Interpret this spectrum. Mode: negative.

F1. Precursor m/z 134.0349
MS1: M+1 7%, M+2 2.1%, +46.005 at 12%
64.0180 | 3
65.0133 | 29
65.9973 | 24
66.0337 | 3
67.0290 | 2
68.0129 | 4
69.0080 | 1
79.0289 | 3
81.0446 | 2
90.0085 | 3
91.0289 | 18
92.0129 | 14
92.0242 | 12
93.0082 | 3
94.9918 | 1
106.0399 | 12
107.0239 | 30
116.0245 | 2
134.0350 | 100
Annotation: Level 4: C6H4N3O-. Retention 24.3 min. Collision energy 35.

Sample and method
MS platform: Q Exactive
Preparation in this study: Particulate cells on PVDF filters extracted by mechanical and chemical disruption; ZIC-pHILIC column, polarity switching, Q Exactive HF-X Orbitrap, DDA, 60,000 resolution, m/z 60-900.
Sample metadata: material: standard mix of compounds in water; run type: standard; method: HILIC negative mode DDA; chromatography: HILIC; SeQuant ZIC- pHILIC (150 x 2.1mm,5um); sample source: Standards
Project: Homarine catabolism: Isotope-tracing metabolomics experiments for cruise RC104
